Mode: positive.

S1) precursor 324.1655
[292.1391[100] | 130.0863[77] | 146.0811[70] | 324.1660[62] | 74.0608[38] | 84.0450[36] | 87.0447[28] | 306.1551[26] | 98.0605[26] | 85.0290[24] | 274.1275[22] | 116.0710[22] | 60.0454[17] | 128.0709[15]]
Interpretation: The ion is C13H26NO8+. Class: Organooxygen compounds. tR 1.8 min.
Peak formulas, by exact mass: 60.0454: C2H6NO+; 74.0608: C3H8NO+; 84.0450: C4H6NO+; 85.0290: C4H5O2+; 87.0447: C4H7O2+; 98.0605: C5H8NO+; 116.0710: C5H10NO2+; 128.0709: C6H10NO2+; 130.0863: C6H12NO2+; 146.0811: C6H12NO3+; 292.1391: C12H22NO7+ (loss of CH4O); 306.1551: C13H24NO7+ (loss of H2O); 324.1660: precursor

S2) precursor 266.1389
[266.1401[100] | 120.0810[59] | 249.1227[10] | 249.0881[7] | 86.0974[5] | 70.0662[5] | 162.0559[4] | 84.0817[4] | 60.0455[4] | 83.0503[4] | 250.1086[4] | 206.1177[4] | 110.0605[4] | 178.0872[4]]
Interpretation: The ion is C14H20NO4+. tR 2.0 min.
Peak formulas, by exact mass: 60.0455: C2H6NO+; 70.0662: C4H8N+; 83.0503: C5H7O+; 84.0817: C5H10N+; 86.0974: C5H12N+; 110.0605: C6H8NO+; 120.0810: C8H10N+; 162.0559: C9H8NO2+; 178.0872: C10H12NO2+ (loss of C4H8O2); 206.1177: C12H16NO2+ (loss of C2H4O2); 250.1086: C13H16NO4+ (loss of CH4); 266.1401: precursor

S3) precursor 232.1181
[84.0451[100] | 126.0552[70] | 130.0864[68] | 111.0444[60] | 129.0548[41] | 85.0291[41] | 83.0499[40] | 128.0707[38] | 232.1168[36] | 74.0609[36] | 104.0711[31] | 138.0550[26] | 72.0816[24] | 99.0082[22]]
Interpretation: The ion is C10H18NO5+. tR 1.9 min.
Peak formulas, by exact mass: 72.0816: C4H10N+; 74.0609: C3H8NO+; 83.0499: C5H7O+; 84.0451: C4H6NO+; 85.0291: C4H5O2+; 99.0082: C4H3O3+; 104.0711: C4H10NO2+; 111.0444: C6H7O2+; 126.0552: C6H8NO2+; 128.0707: C6H10NO2+; 129.0548: C6H9O3+; 130.0864: C6H12NO2+; 138.0550: C7H8NO2+ (loss of C3H10O3); 232.1168: precursor

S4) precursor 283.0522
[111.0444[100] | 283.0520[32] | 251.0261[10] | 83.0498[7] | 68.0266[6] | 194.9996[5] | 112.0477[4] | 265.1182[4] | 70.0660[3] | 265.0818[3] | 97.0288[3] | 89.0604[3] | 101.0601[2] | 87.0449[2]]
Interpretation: The ion is best explained as C17H12ClO2+. tR 1.8 min.
Peak formulas, by exact mass: 83.0498: C5H7O+; 111.0444: C6H7O2+; 251.0261: C16H8ClO+ (loss of CH4O); 283.0520: precursor

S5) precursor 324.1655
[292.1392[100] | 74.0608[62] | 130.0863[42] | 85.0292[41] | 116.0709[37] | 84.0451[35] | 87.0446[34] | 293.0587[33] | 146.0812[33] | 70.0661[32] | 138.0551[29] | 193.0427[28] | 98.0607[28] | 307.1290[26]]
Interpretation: Ion C13H26NO8+, likely [M+H]+ of C13H25NO8; structure open. tR 2.0 min.
Peak formulas, by exact mass: 70.0661: C4H8N+; 74.0608: C3H8NO+; 84.0451: C4H6NO+; 85.0292: C4H5O2+; 87.0446: C4H7O2+; 98.0607: C5H8NO+; 116.0709: C5H10NO2+; 130.0863: C6H12NO2+; 138.0551: C7H8NO2+; 146.0812: C6H12NO3+; 292.1392: C12H22NO7+ (loss of CH4O)

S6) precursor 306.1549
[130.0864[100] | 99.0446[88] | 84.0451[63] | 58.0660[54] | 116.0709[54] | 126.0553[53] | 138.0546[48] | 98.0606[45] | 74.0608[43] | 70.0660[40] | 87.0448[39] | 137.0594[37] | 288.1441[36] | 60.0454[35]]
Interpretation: The ion is C13H24NO7+. tR 1.9 min.
Peak formulas, by exact mass: 58.0660: C3H8N+; 60.0454: C2H6NO+; 70.0660: C4H8N+; 74.0608: C3H8NO+; 84.0451: C4H6NO+; 87.0448: C4H7O2+; 98.0606: C5H8NO+; 99.0446: C5H7O2+; 116.0709: C5H10NO2+; 126.0553: C6H8NO2+; 130.0864: C6H12NO2+; 137.0594: C8H9O2+; 138.0546: C7H8NO2+; 288.1441: C13H22NO6+ (loss of H2O)

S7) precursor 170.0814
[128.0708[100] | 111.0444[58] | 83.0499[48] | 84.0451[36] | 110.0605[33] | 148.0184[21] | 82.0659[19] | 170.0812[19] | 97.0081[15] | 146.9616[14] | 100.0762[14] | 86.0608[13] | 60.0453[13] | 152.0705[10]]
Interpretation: The ion is C8H12NO3+. tR 2.0 min.
Peak formulas, by exact mass: 60.0453: C2H6NO+; 82.0659: C5H8N+ (loss of C3H4O3); 83.0499: C5H7O+ (loss of C3H5NO2); 84.0451: C4H6NO+ (loss of C4H6O2); 86.0608: C4H8NO+ (loss of C4H4O2); 100.0762: C5H10NO+ (loss of C3H2O2); 110.0605: C6H8NO+ (loss of C2H4O2); 111.0444: C6H7O2+ (loss of C2H5NO); 128.0708: C6H10NO2+ (loss of C2H2O); 152.0705: C8H10NO2+ (loss of H2O); 170.0812: precursor

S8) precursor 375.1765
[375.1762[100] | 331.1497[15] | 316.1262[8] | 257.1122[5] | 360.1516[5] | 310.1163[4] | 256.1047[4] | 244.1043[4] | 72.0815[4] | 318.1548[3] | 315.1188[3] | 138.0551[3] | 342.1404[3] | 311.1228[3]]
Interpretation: Ion C16H27N2O8+, likely [M+H]+ of C16H26N2O8; structure open. tR 1.9 min.
Peak formulas, by exact mass: 72.0815: C4H10N+; 138.0551: C7H8NO2+; 244.1043: C7H18NO8+; 310.1163: C14H18N2O6+•; 315.1188: C13H19N2O7+ (loss of C3H8O); 318.1548: C14H24NO7+ (loss of C2H3NO); 331.1497: C14H23N2O7+ (loss of C2H4O); 375.1762: precursor

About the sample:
Source given for the study: environmental samples
Preparation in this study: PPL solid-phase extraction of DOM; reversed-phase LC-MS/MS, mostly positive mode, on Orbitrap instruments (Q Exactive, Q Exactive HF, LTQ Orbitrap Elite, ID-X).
Extract: PPL solid-phase extraction
Method: laboratory 12
Material: algae extract 15% in marine DOM
Dataset: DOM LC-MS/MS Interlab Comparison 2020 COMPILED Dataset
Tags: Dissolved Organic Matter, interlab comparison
